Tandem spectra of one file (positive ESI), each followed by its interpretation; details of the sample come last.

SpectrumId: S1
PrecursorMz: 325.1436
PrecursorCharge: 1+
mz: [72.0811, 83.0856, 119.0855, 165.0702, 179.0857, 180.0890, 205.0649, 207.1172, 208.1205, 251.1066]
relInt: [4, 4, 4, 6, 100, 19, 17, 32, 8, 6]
ann: [null, "C6H11+", "C9H11+", "C13H9+", "C14H11+", null, "C15H9O+", "C16H15+", null, "C17H15O2+ loss of C3H6O2"]
Assignment: C20H21O4+; most likely C20H20O4 as [M+H]+. No structure assigned. It comes off at 5.4 min.
Chance of each structure for C20H20O4 [M+H]+: ethyl 9-(2-ethoxy-2-oxoethyl)fluorene-9-carboxylate, CCOC(=O)CC1(C(=O)OCC)c2ccccc2-c2ccccc21: 0.30; CCOC(=O)C1(C(=O)OCC)Cc2ccccc2-c2ccccc21 (in silico): 0.08; diethyl 2-(9H-fluoren-9-yl)propanedioate, CCOC(=O)C(C(=O)OCC)C1c2ccccc2-c2ccccc21: 0.07; other: 0.55

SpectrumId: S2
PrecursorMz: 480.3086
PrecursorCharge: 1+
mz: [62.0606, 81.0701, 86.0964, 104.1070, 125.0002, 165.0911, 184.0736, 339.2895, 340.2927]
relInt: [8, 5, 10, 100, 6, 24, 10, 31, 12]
ann: ["C2H8NO+", "C6H9+", "C5H12N+", "C5H14NO+", "C2H6O4P+", "C10H13O2+", "C5H15NO4P+", "C21H39O3+", null]
Assignment: Composition C23H47NO7P+; not identified further. Class: Glycerophospholipids. It comes off at 5.4 min.

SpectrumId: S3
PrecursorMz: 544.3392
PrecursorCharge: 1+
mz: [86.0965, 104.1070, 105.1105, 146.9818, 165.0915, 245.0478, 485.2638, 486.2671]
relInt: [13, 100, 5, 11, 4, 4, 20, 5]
ann: ["C5H12N+", "C5H14NO+", null, "C2H5NaO4P+", null, null, "C23H43NaO7P+ loss of C3H9N", null]
Assignment: Level 3: C26H52NO7P | [M+Na]+ | LPC 18:1 or isomer. Compound class: lysophosphatidylcholine. It comes off at 5.4 min.

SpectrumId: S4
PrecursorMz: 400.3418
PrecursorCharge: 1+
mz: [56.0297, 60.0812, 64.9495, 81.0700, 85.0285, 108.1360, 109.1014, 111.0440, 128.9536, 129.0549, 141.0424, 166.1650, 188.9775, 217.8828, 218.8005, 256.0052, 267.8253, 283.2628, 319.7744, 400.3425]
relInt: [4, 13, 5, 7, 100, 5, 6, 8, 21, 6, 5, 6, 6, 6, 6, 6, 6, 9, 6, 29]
ann: [null, "C3H10N+", null, "C6H9+", "C4H5O2+", null, "C8H13+", "C6H7O2+", null, "C6H9O3+", null, null, null, null, null, null, null, "C18H35O2+", null, "C23H46NO4+ (precursor)"]
Assignment: Composition C23H46NO4+; not identified further. Class: Fatty Acyls. It comes off at 5.3 min.

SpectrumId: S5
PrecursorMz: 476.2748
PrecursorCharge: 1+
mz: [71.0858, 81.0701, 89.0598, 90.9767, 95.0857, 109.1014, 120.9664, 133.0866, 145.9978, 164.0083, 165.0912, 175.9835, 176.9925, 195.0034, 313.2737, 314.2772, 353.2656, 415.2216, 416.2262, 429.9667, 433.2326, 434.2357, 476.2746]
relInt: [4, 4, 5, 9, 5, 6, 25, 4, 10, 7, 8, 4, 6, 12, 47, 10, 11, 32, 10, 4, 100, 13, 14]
ann: [null, null, null, null, null, null, null, null, "C2H6NNaO3P+", "C2H8NNaO4P+", null, null, "C3H7NaO5P+", "C3H9NaO6P+", "C19H37O3+", null, "C19H38NaO4+", "C19H37NaO6P+ loss of C2H7NO", null, null, "C19H39NaO7P+ loss of C2H5N", null, "C21H44NNaO7P+ (precursor)"]
Assignment: [M+Na]+ of C21H44NO7P. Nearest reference: LPE 16:0; the fit is partial. Class: lysophosphatidylethanolamine. It comes off at 5.2 min.

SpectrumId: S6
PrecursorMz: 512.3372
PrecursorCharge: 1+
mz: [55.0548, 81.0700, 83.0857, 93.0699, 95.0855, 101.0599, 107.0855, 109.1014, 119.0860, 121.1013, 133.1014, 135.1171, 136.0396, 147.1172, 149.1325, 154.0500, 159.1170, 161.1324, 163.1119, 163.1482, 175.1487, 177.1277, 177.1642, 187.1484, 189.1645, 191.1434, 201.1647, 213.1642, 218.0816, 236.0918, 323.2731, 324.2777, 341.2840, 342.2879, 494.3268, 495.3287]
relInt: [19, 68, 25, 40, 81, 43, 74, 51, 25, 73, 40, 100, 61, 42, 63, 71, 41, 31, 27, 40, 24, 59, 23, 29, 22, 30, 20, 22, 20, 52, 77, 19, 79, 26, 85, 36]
ann: ["C4H7+", "C6H9+", "C6H11+", "C7H9+", "C7H11+", "C5H9O2+", "C8H11+", "C8H13+", "C9H11+", "C9H13+", "C10H13+", "C10H15+", "C7H6NO2+", "C11H15+", "C11H17+", "C7H8NO3+", "C12H15+", "C12H17+", "C11H15O+", "C12H19+", "C13H19+", "C12H17O+", "C13H21+", "C14H19+", "C14H21+", "C13H19O+", "C15H21+", "C16H21+", "C12H12NO3+", "C12H14NO4+", "C24H35+", null, "C24H37O+", null, "C31H44NO4+ loss of H2O", null]
Assignment: Composition C31H46NO5+; not identified further. It comes off at 5.1 min.

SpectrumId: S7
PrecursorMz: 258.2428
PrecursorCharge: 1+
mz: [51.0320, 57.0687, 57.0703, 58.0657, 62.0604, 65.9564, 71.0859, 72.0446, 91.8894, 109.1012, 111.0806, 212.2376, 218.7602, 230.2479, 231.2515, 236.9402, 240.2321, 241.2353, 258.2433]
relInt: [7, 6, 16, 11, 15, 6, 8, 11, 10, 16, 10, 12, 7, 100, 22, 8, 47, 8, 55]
ann: [null, null, "C4H9+", "C3H8N+", "C2H8NO+", null, "C5H11+", "C3H6NO+", null, "C8H13+", "C7H11O+", "C14H30N+ loss of CH2O2", null, "C14H32NO+ loss of CO", null, null, "C15H30NO+ loss of H2O", null, "C15H32NO2+ (precursor)"]
Assignment: C15H32NO2+; most likely C15H31NO2 as [M+H]+. No structure assigned. It comes off at 5.5 min.
Chance of each structure for C15H31NO2 [M+H]+: CCCCCCCCCCCCN(C=O)CCO (in silico): 0.20; other: 0.80

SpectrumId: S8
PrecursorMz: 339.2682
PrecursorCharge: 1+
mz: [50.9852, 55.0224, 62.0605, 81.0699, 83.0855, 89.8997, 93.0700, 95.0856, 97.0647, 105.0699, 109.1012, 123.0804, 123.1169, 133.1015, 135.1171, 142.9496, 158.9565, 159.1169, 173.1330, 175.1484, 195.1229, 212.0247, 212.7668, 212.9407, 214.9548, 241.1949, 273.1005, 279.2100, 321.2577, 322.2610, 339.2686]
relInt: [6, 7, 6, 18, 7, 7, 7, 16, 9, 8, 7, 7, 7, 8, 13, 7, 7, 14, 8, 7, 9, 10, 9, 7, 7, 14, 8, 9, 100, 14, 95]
ann: [null, null, null, "C6H9+", "C6H11+", null, "C7H9+", "C7H11+", "C6H9O+", "C8H9+", "C8H13+", "C8H11O+", "C9H15+", "C10H13+", "C10H15+", null, null, "C12H15+", "C13H17+", "C13H19+", null, null, null, null, null, "C18H25+ loss of C6H10O", null, null, "C24H33+ loss of H2O", null, "C24H35O+ (precursor)"]
Assignment: Tentative composition C24H35O+. May be an in-source fragment. It comes off at 4.9 min.

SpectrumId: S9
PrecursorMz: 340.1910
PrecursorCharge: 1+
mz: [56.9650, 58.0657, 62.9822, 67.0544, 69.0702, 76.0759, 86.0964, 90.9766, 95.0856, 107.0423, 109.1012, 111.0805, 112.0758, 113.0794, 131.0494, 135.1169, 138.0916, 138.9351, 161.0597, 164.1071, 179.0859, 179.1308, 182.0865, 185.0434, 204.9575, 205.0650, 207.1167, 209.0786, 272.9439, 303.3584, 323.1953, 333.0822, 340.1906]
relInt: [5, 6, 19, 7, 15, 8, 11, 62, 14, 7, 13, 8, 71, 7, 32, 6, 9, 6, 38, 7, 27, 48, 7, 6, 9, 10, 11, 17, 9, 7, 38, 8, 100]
ann: [null, "C3H8N+", null, "C5H7+", "C5H9+", "C3H10NO+", "C5H12N+", null, "C7H11+", null, "C8H13+", "C7H11O+", "C6H10NO+", null, "C9H7O+", "C10H15+", "C8H12NO+", null, "C10H9O2+", "C10H14NO+", "C14H11+", "C11H17NO+•", null, null, null, null, "C16H15+", null, null, null, null, null, "C21H26NO3+ (precursor)"]
Assignment: Composition C21H26NO3+; not identified further. It comes off at 5.4 min.

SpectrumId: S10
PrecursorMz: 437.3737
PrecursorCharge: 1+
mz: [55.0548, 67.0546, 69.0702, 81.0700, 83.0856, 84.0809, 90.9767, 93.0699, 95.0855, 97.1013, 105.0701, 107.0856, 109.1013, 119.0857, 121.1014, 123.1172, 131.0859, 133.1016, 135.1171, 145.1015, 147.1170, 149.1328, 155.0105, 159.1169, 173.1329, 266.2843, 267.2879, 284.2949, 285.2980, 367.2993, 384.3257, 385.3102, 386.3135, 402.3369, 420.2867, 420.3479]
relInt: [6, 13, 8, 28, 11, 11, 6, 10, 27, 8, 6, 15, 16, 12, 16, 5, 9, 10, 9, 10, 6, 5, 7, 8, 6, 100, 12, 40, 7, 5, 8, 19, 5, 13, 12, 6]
ann: ["C4H7+", "C5H7+", "C5H9+", "C6H9+", "C6H11+", "C5H10N+", null, "C7H9+", "C7H11+", "C7H13+", "C8H9+", "C8H11+", "C8H13+", "C9H11+", "C9H13+", "C9H15+", "C10H11+", "C10H13+", "C10H15+", "C11H13+", "C11H15+", "C11H17+", null, "C12H15+", "C13H17+", "C18H36N+", null, "C18H38NO+", null, null, "C26H42NO+ loss of 2 H2O + NH3", null, null, "C26H44NO2+ loss of H2O + NH3", null, "C26H46NO3+ loss of NH3"]
Assignment: C26H49N2O3+ fits the precursor and fragments; [M+H]+ of C26H48N2O3. Structure not assigned. It comes off at 5.4 min.

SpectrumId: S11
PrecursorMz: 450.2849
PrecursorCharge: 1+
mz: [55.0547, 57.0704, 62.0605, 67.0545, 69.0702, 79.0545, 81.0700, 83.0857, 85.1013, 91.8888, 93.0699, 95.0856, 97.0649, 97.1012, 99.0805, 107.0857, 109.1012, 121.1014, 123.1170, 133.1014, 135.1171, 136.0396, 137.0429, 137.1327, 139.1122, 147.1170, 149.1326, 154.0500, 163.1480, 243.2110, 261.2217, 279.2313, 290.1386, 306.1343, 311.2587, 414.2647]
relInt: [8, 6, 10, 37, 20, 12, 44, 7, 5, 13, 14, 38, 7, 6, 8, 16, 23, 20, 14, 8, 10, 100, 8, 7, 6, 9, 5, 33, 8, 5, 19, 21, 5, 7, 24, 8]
ann: ["C4H7+", "C4H9+", "C2H8NO+", "C5H7+", "C5H9+", "C6H7+", "C6H9+", "C6H11+", "C6H13+", null, "C7H9+", "C7H11+", "C6H9O+", "C7H13+", "C6H11O+", "C8H11+", "C8H13+", "C9H13+", "C9H15+", "C10H13+", "C10H15+", "C7H6NO2+", null, "C10H17+", "C9H15O+", "C11H15+", "C11H17+", "C7H8NO3+", "C12H19+", "C18H27+", "C18H29O+", "C18H31O2+", "C16H20NO4+", "C16H20NO5+", "C19H35O3+", "C25H36NO4+ loss of 2 H2O"]
Assignment: C25H40NO6+; most likely C25H39NO6 as [M+H]+. No structure assigned. It comes off at 4.9 min.

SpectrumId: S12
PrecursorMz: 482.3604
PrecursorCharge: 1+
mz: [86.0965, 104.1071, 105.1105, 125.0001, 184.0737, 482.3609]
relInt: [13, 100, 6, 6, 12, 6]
ann: ["C5H12N+", "C5H14NO+", null, "C2H6O4P+", "C5H15NO4P+", "C24H53NO6P+ (precursor)"]
Assignment: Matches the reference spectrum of LPC O-16:0: C24H52NO6P, ion [M+H]+. Class: ether lysophosphatidylcholine. It comes off at 5.4 min.

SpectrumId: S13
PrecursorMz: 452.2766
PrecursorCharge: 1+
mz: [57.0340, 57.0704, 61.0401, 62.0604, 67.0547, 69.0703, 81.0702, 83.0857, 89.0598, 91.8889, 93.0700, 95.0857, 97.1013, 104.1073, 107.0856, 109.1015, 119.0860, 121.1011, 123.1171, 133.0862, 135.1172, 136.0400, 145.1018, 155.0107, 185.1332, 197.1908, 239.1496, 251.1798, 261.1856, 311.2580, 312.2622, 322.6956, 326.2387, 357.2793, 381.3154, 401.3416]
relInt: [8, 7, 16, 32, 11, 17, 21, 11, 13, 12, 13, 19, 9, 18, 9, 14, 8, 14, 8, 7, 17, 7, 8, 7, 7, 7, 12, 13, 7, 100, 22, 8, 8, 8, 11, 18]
ann: ["C3H5O+", "C4H9+", null, "C2H8NO+", "C5H7+", "C5H9+", "C6H9+", "C6H11+", "C4H9O2+", null, "C7H9+", "C7H11+", "C7H13+", null, "C8H11+", "C8H13+", "C9H11+", "C9H13+", "C9H15+", "C6H13O3+", "C10H15+", "C7H6NO2+", "C11H13+", "C3H8O5P+", "C14H17+", "C13H25O+", null, null, null, "C19H35O3+", null, null, null, null, null, null]
Assignment: [M+H]+ of LPE 16:1, C21H42NO7P (rule-based lipid annotation). The chain is known only by its carbons and double bonds. It comes off at 4.9 min.

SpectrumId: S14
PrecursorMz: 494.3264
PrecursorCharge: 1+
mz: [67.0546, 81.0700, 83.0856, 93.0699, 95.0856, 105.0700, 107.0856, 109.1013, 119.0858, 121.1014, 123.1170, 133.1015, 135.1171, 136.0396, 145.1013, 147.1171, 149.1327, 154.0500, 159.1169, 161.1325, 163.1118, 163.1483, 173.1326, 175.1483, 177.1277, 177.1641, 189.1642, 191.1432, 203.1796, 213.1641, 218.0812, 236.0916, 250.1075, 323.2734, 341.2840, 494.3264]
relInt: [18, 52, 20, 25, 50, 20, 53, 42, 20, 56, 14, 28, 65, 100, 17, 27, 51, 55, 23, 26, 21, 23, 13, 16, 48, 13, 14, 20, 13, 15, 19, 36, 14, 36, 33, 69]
ann: ["C5H7+", "C6H9+", "C6H11+", "C7H9+", "C7H11+", "C8H9+", "C8H11+", "C8H13+", "C9H11+", "C9H13+", "C9H15+", "C10H13+", "C10H15+", "C7H6NO2+", "C11H13+", "C11H15+", "C11H17+", "C7H8NO3+", "C12H15+", "C12H17+", "C11H15O+", "C12H19+", "C13H17+", "C13H19+", "C12H17O+", "C13H21+", "C14H21+", "C13H19O+", "C15H23+", "C16H21+", "C12H12NO3+", "C12H14NO4+", "C13H16NO4+", "C24H35+", "C24H37O+", "C31H44NO4+ (precursor)"]
Assignment: Tentative composition C31H44NO4+. It comes off at 5.0 min.

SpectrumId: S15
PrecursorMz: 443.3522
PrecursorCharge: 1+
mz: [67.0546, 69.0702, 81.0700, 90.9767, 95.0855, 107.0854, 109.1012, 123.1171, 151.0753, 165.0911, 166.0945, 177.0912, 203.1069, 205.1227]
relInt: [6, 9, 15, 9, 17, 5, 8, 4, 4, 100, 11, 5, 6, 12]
ann: ["C5H7+", "C5H9+", "C6H9+", null, "C7H11+", "C8H11+", "C8H13+", "C9H15+", "C9H11O2+", "C10H13O2+", null, "C11H13O2+", "C13H15O2+", "C13H17O2+"]
Assignment: Composition C29H47O3+; not identified further. Class: Prenol lipids. It comes off at 5.5 min.

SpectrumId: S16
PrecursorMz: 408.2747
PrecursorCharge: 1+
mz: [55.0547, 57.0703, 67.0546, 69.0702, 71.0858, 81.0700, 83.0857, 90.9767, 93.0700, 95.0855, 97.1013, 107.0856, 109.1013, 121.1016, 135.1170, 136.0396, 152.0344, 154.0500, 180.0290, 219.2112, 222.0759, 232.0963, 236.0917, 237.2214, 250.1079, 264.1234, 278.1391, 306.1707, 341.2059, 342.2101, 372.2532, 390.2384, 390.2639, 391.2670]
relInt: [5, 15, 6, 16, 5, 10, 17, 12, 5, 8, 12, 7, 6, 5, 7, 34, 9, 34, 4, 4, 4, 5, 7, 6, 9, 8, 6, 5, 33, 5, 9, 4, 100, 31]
ann: ["C4H7+", "C4H9+", "C5H7+", "C5H9+", "C5H11+", "C6H9+", "C6H11+", null, "C7H9+", "C7H11+", "C7H13+", "C8H11+", "C8H13+", "C9H13+", "C10H15+", "C7H6NO2+", "C7H6NO3+", "C7H8NO3+", "C8H6NO4+", "C16H27+", "C11H12NO4+", null, "C12H14NO4+", "C16H29O+", "C13H16NO4+", "C14H18NO4+", "C15H20NO4+", "C17H24NO4+", null, null, "C23H34NO3+ loss of 2 H2O", null, "C23H36NO4+ loss of H2O", null]
Assignment: Composition C23H38NO5+; not identified further. Class: Benzene and substituted derivatives. It comes off at 5.4 min.

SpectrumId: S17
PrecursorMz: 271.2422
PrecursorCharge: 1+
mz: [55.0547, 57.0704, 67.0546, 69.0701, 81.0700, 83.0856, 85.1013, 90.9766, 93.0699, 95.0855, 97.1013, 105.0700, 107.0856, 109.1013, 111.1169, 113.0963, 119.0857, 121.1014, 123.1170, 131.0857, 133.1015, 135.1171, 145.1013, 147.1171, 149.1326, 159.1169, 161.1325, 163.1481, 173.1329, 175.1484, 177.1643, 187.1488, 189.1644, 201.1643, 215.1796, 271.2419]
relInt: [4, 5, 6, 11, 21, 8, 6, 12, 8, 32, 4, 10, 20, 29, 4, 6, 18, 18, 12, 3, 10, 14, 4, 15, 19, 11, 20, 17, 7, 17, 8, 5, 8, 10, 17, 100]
ann: ["C4H7+", "C4H9+", "C5H7+", "C5H9+", "C6H9+", "C6H11+", "C6H13+", null, "C7H9+", "C7H11+", "C7H13+", "C8H9+", "C8H11+", "C8H13+", "C8H15+", null, "C9H11+", "C9H13+", "C9H15+", "C10H11+", "C10H13+", "C10H15+", "C11H13+", "C11H15+", "C11H17+", "C12H15+", "C12H17+", "C12H19+", "C13H17+ loss of C7H14", "C13H19+ loss of C7H12", "C13H21+ loss of C7H10", "C14H19+ loss of C6H12", "C14H21+ loss of C6H10", "C15H21+ loss of C5H10", "C16H23+ loss of C4H8", "C20H31+ (precursor)"]
Assignment: Composition C20H31+; not identified further. It comes off at 5.5 min.

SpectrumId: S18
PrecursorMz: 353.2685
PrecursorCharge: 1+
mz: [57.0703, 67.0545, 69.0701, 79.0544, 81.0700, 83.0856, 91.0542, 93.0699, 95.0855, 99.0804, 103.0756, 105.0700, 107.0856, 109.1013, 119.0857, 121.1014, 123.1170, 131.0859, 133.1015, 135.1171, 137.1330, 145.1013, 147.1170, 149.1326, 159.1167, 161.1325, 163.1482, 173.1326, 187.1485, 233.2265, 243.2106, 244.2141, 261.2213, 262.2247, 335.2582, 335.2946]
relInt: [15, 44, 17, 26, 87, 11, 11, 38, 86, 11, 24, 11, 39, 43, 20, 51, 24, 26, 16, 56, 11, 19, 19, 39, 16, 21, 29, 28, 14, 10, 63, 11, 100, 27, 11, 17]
ann: ["C4H9+", "C5H7+", "C5H9+", "C6H7+", "C6H9+", "C6H11+", "C7H7+", "C7H9+", "C7H11+", "C6H11O+", "C5H11O2+", "C8H9+", "C8H11+", "C8H13+", "C9H11+", "C9H13+", "C9H15+", "C10H11+", "C10H13+", "C10H15+", "C10H17+", "C11H13+", "C11H15+", "C11H17+", "C12H15+", "C12H17+", "C12H19+", "C13H17+", "C14H19+", "C17H29+", "C18H27+", null, "C18H29O+ loss of C3H8O3", null, "C21H35O3+ loss of H2O", null]
Assignment: Lipid MG 18:3 (C21H36O4, [M+H]+); chains and positions are not fixed. It comes off at 5.0 min.
